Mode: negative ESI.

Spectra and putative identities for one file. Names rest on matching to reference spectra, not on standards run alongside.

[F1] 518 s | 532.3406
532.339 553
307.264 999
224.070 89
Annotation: Assigned ions: 307.264 C20H35O2-, 224.070 C7H15NO5P-. Precursor ion composition C27H51NO7P-; no structure assigned.

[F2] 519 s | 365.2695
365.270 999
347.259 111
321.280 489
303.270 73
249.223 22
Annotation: Assigned ions: 347.259 C22H35O3-, 321.280 C21H37O2-, 303.270 C21H35O-, 249.223 C17H29O-. Ion C22H37O4-, likely [M-H]- of C22H38O4; structure open.

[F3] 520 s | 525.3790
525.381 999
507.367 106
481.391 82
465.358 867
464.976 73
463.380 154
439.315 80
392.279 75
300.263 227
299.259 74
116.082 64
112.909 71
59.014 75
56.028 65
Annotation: Fragment formulas: 481.391 C29H53O5-, 465.358 C28H49O5-, 463.380 C29H51O4-. The ion is C30H53O7-. Class: Steroids and steroid derivatives.

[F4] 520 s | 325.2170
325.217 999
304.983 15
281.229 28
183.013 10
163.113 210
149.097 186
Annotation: Fragment formulas: 281.229 C21H29-, 163.113 C11H15O-, 149.097 C10H13O-. Ion C22H29O2-, likely [M-H]- of C22H30O2; structure open.
Chance of each structure for C22H30O2 [M-H]-: Cc1cc(Cc2cc(C)cc(C(C)(C)C)c2O)c(O)c(C(C)C)c1: 0.19; Cc1cc(Cc2cccc(C(C)(C)C)c2O)c(O)c(C(C)(C)C)c1: 0.05; Cc1cc(Cc2cc(C(C)(C)C)ccc2O)c(O)c(C(C)(C)C)c1: 0.04; Cc1cc(O)c(C(C)C)cc1Cc1cc(C(C)(C)C)c(O)cc1C: 0.03; Cc1cc(C(C)(C)C)cc(Cc2cc(C(C)(C)C)ccc2O)c1O (in silico): 0.03; other: 0.66

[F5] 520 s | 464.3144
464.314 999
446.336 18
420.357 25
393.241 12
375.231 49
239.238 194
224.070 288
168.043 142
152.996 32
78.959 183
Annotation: Peaks explained: 239.238 C16H31O-, 224.070 C7H15NO5P-, 168.043 C4H11NO4P-, 78.959 O3P-. The ion is C23H47NO6P-.

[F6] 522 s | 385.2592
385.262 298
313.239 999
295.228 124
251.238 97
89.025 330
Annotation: Peaks explained: 313.239 C18H33O4-, 89.025 C3H5O3-. The ion is C21H37O6-. Class: Fatty Acyls.

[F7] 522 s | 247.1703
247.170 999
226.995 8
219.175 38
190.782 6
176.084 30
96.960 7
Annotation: Ion C16H23O2-, likely [M-H]- of C16H24O2; structure open.
Chance of each structure for C16H24O2 [M-H]-: Cc1cc(C(C)(C)CC(C)(C)C)cc(C=O)c1O: 0.28; 5-tert-butyl-2-hydroxy-3-pentylbenzaldehyde, CCCCCc1cc(C(C)(C)C)cc(C=O)c1O: 0.05; other: 0.67

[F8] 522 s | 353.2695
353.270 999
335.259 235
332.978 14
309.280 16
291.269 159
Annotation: Fragments: 335.259 C21H35O3-, 309.280 C20H37O2-, 291.269 C20H35O-. Ion C21H37O4-, likely [M-H]- of C21H38O4; structure open.
Chance of each structure for C21H38O4 [M-H]-: 2-butyl-9-methylhexadec-8-enedioic acid, CCCCC(CCCCCC=C(C)CCCCCCC(=O)O)C(=O)O: 0.11; 2-(1-cyclohexylundecan-5-yl)butanedioic acid, CCCCCCC(CCCCC1CCCCC1)C(CC(=O)O)C(=O)O: 0.07; 2-(7-carboxyheptyl)-5-hexylcyclohexane-1-carboxylic acid, CCCCCCC1CCC(CCCCCCCC(=O)O)C(C(=O)O)C1: 0.06; other: 0.76

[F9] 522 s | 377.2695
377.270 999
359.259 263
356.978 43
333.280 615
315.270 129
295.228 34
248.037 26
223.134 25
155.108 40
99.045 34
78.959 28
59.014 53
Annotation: Fragments: 359.259 C23H35O3-, 333.280 C22H37O2-, 315.270 C22H35O-. Ion C23H37O4-, likely [M-H]- of C23H38O4; structure open.

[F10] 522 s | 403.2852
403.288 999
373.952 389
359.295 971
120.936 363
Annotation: Ion C25H39O4-, likely [M-H]- of C25H40O4; structure open.
Chance of each structure for C25H40O4 [M-H]-: CC1CC2C3CCC(CCC(C(=O)O)C(=O)O)C3(C)CCC2C2(C)CCCCC12: 0.28; CC(CC(C(=O)O)C(=O)O)C1CCC2C3CCC4CCCCC4(C)C3CCC12C: 0.14; CC12CCC3C(CCC4(C)CCCCC34C)C1CCC2CCC(C(=O)O)C(=O)O: 0.14; CC12CCCCC1CCC1C2CCC2(C)C(CCCC(C(=O)O)C(=O)O)CCC12: 0.11; other: 0.33

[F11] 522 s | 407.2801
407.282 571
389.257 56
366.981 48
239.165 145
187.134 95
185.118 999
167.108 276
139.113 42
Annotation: Fragments: 239.165 C14H23O3-, 187.134 C10H19O3-, 185.118 C10H17O3-, 167.108 C10H15O2-, 139.113 C9H15O-. The ion is C24H39O5-. Class: Fatty Acyls.

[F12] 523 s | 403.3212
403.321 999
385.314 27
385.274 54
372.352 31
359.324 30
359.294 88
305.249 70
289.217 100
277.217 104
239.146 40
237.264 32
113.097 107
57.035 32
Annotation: Peaks explained: 277.217 C18H29O2-, 113.097 C7H13O-. The ion is C26H43O3-.

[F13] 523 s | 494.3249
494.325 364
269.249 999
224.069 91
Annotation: Fragment formulas: 269.249 C17H33O2-, 224.069 C7H15NO5P-. Ion C24H49NO7P-, likely [M-H]- of C24H50NO7P; structure open.

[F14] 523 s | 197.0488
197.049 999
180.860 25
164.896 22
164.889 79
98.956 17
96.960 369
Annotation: Ion C6H13O5S-, likely [M-H]- of C6H14O5S; structure open. Class: Organic sulfuric acids and derivatives.

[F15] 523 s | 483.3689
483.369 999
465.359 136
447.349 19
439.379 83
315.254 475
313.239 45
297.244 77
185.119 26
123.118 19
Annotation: Main product ions: 465.359 C28H49O5-, 439.379 C27H51O4-, 315.254 C18H35O4-. Ion C28H51O6-, likely [M-H]- of C28H52O6; structure open.

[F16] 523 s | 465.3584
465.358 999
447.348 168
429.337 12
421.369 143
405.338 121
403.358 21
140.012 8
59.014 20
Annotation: The ion is C28H49O5-. Another ion of the same compound would help confirm this.

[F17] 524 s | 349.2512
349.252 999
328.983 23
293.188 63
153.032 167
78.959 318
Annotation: Peaks explained: 293.188 C14H30O4P-, 153.032 C4H10O4P-, 78.959 O3P-. Ion C18H38O4P-, likely [M-H]- of C18H39O4P; structure open. Class: Organic phosphoric acids and derivatives.
Chance of each structure for C18H39O4P [M-H]-: butyl tetradecyl hydrogen phosphate, CCCCCCCCCCCCCCOP(=O)(O)OCCCC: 0.49; other: 0.51

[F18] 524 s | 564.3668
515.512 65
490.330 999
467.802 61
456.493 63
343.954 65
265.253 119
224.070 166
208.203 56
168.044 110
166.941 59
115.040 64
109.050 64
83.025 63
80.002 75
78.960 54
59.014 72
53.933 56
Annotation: The ion is C28H55NO8P-.

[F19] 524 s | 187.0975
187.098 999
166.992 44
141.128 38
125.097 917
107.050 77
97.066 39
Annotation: Assigned ions: 125.097 C8H13O-, 97.066 C6H9O-. Azelaic acid, C9H16O4, [M-H]-, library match (level 2). SMILES O=C(O)CCCCCCCC(=O)O Alternative with the same formula: Aspinonene (CC(O)C=CC(O)(CO)C1OC1C). Class: Fatty Acyls.

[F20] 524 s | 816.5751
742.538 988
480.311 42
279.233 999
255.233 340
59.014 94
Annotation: PC 16:0_18:2, C42H80NO8P, [M+CH3COO]-; phosphatidylcholine by its class-specific fragments.

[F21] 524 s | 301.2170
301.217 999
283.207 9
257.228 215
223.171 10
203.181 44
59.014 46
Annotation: [M-H]- of FA 20:5, C20H30O2.

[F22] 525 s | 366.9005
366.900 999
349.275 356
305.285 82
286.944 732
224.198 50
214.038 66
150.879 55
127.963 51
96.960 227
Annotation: Fragment formulas: 286.944 C12H6Cl3O2-, 96.960 HO4S-. Ion C12H6Cl3O5S-, likely [M-H]- of C12H7Cl3O5S; structure open. Class: Benzene and substituted derivatives.
Chance of each structure for C12H7Cl3O5S [M-H]-: Triclosan sulfate, O=S(=O)(O)Oc1cc(Cl)ccc1Oc1ccc(Cl)cc1Cl: 0.46; O=S(=O)(O)Oc1ccc(Oc2cc(Cl)cc(Cl)c2)cc1Cl (in silico): 0.04; other: 0.50

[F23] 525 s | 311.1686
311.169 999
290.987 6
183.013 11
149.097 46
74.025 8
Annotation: Fragments: 183.013 C8H7O3S-, 149.097 C10H13O-. Ion C17H27O3S-, likely [M-H]- of C17H28O3S; structure open.

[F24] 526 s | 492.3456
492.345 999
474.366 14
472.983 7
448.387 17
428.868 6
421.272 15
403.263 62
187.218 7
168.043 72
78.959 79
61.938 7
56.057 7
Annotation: Main product ions: 403.263 C21H40O5P-, 168.043 C4H11NO4P-, 78.959 O3P-. Ion C25H51NO6P-, likely [M-H]- of C25H52NO6P; structure open.
Chance of each structure for C25H52NO6P [M-H]-: CCCCCCCCC=CCCCCCCCCOCC(O)COP(=O)(O)OCCN(C)C: 0.44; other: 0.56

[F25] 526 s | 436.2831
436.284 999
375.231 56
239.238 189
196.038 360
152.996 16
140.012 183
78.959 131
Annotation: Main product ions: 239.238 C16H31O-, 196.038 C5H11NO5P-. The ion is C21H43NO6P-. Class: Glycerophospholipids.
